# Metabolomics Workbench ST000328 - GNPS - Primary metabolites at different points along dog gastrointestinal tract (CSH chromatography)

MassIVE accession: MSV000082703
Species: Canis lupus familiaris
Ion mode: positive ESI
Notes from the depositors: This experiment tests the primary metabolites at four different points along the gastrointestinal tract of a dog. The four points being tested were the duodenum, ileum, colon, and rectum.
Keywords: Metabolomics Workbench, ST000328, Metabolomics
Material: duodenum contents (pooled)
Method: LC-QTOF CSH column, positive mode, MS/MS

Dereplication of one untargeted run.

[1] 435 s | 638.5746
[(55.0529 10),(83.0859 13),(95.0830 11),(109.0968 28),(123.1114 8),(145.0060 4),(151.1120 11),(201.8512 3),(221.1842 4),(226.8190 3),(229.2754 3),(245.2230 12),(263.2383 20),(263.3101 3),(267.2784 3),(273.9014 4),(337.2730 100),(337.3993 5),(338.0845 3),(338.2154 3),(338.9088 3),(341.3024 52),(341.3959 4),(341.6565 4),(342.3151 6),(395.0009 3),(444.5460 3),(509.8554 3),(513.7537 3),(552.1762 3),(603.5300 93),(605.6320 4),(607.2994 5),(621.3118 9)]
DG 18:0_18:2, C39H72O5, [M+NH4]+; diacylglycerol by its class-specific fragments. Chain lengths come from the fragments; sn-positions and double-bond positions are open.
Fragment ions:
342.3151 C24H40N+
337.2730 C21H37O3+
263.2383 C18H31O+
151.1120 C10H15O+
83.0859 C6H11+

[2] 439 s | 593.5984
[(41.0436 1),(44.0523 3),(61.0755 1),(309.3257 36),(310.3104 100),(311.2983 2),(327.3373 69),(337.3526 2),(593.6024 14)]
C38H77N2O2+; most likely C38H76N2O2 as [M+H]+. No structure assigned. Likely class: Fatty Acyls. Estimated probability 0.98.
Fragment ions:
593.6024 C38H77N2O2+ (precursor)
327.3373 C20H43N2O+
310.3104 C20H40NO+
309.3257 C20H41N2+
Possible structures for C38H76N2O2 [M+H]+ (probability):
CCCCCCCCCCCCCCCCCC(=O)NCCNC(=O)CCCCCCCCCCCCCCCCC (0.54)
not listed (0.46)

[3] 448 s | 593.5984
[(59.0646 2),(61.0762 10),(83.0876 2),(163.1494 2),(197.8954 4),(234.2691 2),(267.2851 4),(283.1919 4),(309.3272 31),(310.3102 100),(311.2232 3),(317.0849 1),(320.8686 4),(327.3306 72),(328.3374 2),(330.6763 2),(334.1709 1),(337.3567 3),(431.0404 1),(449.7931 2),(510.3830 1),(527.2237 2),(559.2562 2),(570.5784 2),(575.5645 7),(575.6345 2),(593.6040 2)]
C38H77N2O2+; most likely C38H76N2O2 as [M+H]+. No structure assigned. Likely class: Fatty Acyls. Estimated probability 0.95.
Fragment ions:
593.6040 C38H77N2O2+ (precursor)
310.3102 C20H40NO+
309.3272 C20H41N2+
61.0762 C2H9N2+
Possible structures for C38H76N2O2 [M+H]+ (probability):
CCCCCCCCCCCCCCCCCC(=O)NCCNC(=O)CCCCCCCCCCCCCCCCC (0.53)
not listed (0.47)

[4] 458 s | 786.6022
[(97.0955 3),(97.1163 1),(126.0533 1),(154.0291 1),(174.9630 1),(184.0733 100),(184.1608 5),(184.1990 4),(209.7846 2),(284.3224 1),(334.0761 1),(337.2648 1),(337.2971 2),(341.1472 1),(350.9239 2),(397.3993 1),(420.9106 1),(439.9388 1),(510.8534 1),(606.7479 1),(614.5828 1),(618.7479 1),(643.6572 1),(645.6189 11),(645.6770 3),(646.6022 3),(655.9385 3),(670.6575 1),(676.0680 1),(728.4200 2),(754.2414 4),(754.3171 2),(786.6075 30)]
Fragments are those of a phosphatidylcholine. Mass fits PC 36:2, C44H84NO8P, as [M+H]+. Sum composition; the individual chains are not resolved.
Fragment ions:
786.6075 C44H85NO8P+ (precursor)
645.6189 C43H81O3+
184.0733 C5H15NO4P+

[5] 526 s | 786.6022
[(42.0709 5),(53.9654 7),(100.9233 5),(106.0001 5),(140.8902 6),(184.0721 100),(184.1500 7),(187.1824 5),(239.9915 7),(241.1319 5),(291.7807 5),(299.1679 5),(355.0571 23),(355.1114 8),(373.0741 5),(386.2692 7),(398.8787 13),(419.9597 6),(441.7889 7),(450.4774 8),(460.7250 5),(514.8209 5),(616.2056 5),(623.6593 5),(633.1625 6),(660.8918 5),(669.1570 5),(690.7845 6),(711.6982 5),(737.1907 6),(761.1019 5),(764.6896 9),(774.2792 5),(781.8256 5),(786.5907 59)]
Level 3: PC 36:2 | C44H84NO8P | [M+H]+.
Fragment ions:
184.0721 C9H12O4+•

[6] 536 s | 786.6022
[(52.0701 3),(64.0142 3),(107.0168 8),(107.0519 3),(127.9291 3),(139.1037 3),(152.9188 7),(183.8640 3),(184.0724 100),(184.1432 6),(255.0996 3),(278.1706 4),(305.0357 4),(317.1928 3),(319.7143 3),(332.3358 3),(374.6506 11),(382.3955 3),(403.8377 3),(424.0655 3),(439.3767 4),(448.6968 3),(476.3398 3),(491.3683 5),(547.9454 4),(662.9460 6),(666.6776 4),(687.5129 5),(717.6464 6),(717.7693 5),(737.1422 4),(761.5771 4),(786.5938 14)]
Fragments are those of a phosphatidylcholine. Mass fits PC 36:2, C44H84NO8P, as [M+H]+.
Fragment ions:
786.5938 C44H85NO8P+ (precursor)
687.5129 C42H72O5P+ (C2H13NO3 lost)
184.0724 C5H15NO4P+

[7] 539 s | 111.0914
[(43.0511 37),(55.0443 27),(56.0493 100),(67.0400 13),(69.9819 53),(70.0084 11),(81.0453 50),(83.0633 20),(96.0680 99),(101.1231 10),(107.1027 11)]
Ion formula C6H11N2+; adduct and structure open. Likely class: Azoles. Estimated probability 1.00.
Fragment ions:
81.0453 C4H5N2+ (C2H6 lost)
56.0493 C3H6N+ (C3H5N lost)

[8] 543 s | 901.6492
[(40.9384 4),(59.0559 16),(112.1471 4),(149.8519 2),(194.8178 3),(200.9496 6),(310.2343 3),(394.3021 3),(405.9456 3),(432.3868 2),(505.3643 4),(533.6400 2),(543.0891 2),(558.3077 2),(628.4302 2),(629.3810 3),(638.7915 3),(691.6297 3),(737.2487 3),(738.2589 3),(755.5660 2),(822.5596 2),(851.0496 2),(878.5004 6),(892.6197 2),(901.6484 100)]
Not annotated.

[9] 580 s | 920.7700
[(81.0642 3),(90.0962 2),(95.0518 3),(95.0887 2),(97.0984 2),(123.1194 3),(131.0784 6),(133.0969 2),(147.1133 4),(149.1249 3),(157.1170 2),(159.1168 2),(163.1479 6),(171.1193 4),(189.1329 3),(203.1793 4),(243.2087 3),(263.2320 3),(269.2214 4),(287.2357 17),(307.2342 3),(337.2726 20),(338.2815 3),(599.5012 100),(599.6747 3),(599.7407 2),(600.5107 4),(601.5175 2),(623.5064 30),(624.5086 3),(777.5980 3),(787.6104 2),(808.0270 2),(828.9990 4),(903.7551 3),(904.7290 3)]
triacylglycerol; TG 56:8; C59H98O6; [M+NH4]+.
Fragment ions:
623.5064 C41H67O4+
599.5012 C39H67O4+
337.2726 C21H37O3+
287.2357 C20H31O+
203.1793 C15H23+
163.1479 C12H19+

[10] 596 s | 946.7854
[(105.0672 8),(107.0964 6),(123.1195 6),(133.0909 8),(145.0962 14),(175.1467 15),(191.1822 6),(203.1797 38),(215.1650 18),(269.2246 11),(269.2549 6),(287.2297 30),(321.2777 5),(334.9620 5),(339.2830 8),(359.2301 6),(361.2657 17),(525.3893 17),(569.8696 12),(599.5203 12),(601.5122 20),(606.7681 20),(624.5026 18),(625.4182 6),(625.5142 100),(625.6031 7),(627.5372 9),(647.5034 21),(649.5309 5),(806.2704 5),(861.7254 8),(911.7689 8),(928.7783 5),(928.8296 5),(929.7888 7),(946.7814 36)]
triacylglycerol; TG 58:9; C61H100O6; [M+NH4]+. Only the total of carbons and double bonds is known.
Fragment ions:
946.7814 C61H104NO6+ (precursor)
928.7783 C61H102NO5+ (H2O lost)
647.5034 C43H67O4+
627.5372 C41H71O4+
624.5026 C40H66NO4+
599.5203 C43H67O+
321.2777 C21H37O2+
215.1650 C12H23O3+
203.1797 C15H23+

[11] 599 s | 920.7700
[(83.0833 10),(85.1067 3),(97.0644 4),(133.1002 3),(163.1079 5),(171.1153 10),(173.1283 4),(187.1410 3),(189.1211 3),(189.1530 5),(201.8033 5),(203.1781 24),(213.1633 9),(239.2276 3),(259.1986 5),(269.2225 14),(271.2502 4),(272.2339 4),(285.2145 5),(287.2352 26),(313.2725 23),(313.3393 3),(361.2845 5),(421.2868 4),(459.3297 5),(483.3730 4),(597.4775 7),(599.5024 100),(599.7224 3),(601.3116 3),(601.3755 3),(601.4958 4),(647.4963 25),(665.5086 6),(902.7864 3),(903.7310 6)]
C59H102NO6+; most likely C59H98O6 as [M+NH4]+. No structure assigned. Likely class: Glycerolipids. Estimated probability 0.99.
Fragment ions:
601.4958 C42H65O2+
599.5024 C39H67O4+
313.2725 C19H37O3+
213.1633 C16H21+

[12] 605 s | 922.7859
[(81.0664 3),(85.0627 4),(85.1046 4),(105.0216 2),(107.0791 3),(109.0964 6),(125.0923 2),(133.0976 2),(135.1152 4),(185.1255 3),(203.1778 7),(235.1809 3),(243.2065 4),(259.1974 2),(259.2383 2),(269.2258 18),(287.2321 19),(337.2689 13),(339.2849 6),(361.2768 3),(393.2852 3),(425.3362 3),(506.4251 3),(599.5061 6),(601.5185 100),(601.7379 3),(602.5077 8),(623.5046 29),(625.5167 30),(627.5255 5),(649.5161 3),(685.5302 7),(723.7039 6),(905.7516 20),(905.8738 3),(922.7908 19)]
Level 3: TG 56:7 | C59H100O6 | [M+NH4]+. Sum composition; the individual chains are not resolved.
Fragment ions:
922.7908 C59H104NO6+ (precursor)
723.7039 C50H91O2+
625.5167 C41H69O4+
623.5046 C41H67O4+
601.5185 C39H69O4+
599.5061 C39H67O4+
269.2258 C20H29+

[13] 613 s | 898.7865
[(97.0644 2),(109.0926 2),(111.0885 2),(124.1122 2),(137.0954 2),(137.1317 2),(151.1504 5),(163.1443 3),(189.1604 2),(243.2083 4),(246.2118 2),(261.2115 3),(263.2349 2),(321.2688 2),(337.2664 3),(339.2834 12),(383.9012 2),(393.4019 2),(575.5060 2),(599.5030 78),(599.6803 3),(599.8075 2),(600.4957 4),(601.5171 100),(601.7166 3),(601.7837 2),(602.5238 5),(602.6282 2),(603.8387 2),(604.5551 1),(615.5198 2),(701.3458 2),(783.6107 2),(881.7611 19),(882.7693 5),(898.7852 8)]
Level 3: TG 54:5 | C57H100O6 | [M+NH4]+.
Fragment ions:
898.7852 C57H104NO6+ (precursor)
881.7611 C57H101O6+ (NH3 lost)
601.5171 C39H69O4+
599.5030 C39H67O4+

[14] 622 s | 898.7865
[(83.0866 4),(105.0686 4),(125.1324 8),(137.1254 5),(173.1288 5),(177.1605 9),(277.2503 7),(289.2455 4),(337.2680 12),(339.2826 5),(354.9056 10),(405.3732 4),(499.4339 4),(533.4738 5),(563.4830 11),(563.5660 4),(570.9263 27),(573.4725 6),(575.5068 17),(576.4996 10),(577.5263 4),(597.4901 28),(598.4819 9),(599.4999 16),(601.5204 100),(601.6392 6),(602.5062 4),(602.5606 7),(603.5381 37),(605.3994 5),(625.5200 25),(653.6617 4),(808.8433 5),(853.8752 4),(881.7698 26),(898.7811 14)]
Lipid: TG 54:5 (C57H100O6, [M+NH4]+).
Fragment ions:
898.7811 C57H104NO6+ (precursor)
625.5200 C41H69O4+
603.5381 C39H71O4+
601.5204 C39H69O4+
599.4999 C39H67O4+
598.4819 C38H64NO4+
597.4901 C39H65O4+
576.4996 C36H66NO4+
575.5068 C37H67O4+
405.3732 C27H49O2+
125.1324 C9H17+

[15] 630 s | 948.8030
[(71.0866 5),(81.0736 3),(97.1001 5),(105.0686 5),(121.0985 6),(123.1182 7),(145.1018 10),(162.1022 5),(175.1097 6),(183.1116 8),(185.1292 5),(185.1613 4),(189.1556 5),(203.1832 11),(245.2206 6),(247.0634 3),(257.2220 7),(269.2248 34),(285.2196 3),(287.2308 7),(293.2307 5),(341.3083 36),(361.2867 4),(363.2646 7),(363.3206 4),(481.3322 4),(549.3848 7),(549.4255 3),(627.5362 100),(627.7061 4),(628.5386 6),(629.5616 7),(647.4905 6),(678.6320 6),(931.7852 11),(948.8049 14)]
Ion formula C61H106NO6+; adduct and structure open. Likely class: Glycerolipids. Estimated probability 0.99.
Fragment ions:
948.8049 C61H106NO6+ (precursor)
627.5362 C41H71O4+
341.3083 C24H39N+•
293.2307 C15H33O5+
269.2248 C20H29+
145.1018 C11H13+

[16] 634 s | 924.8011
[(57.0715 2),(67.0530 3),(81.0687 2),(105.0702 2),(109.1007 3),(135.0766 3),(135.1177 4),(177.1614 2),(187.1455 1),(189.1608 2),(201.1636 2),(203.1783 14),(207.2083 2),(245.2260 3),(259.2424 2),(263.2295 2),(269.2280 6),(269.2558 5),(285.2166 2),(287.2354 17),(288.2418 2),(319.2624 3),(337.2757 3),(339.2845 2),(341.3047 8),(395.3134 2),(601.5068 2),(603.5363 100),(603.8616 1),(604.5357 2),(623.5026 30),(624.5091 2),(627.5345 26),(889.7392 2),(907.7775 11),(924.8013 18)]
[M+NH4]+ of TG 56:6, C59H102O6 (rule-based lipid annotation).
Fragment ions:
924.8013 C59H106NO6+ (precursor)
907.7775 C59H103O6+ (NH3 lost)
627.5345 C41H71O4+
623.5026 C41H67O4+
603.5363 C39H71O4+
341.3047 C21H41O3+
287.2354 C20H31O+
269.2280 C20H29+
203.1783 C15H23+
135.1177 C10H15+

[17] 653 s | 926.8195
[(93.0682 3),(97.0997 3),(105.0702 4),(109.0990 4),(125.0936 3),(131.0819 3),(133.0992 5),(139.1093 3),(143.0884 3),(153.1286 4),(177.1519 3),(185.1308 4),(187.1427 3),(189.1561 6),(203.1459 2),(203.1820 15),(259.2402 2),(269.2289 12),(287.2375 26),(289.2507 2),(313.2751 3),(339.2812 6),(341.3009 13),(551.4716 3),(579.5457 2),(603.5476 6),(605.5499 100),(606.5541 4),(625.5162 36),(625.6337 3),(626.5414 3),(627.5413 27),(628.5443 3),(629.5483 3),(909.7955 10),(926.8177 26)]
Ion formula C59H108NO6+; adduct and structure open. Likely class: Glycerolipids. Estimated probability 0.99.
Fragment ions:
926.8177 C59H108NO6+ (precursor)
909.7955 C59H105O6+ (NH3 lost)
625.5162 C41H69O4+
605.5499 C39H73O4+
287.2375 C20H31O+
105.0702 C8H9+

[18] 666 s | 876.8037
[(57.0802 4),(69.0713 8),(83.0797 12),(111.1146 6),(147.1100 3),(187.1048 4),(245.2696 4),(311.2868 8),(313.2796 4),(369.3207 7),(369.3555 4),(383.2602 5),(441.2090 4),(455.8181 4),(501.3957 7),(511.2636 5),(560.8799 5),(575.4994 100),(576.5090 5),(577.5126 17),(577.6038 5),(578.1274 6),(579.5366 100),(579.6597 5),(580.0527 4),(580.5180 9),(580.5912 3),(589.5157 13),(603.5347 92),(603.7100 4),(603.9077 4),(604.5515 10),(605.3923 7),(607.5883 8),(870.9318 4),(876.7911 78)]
triacylglycerol; TG 52:2; C55H102O6; [M+NH4]+. Sum composition; the individual chains are not resolved.
Fragment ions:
604.5515 C35H74NO6+
603.5347 C39H71O4+
589.5157 C38H69O4+
579.5366 C37H71O4+
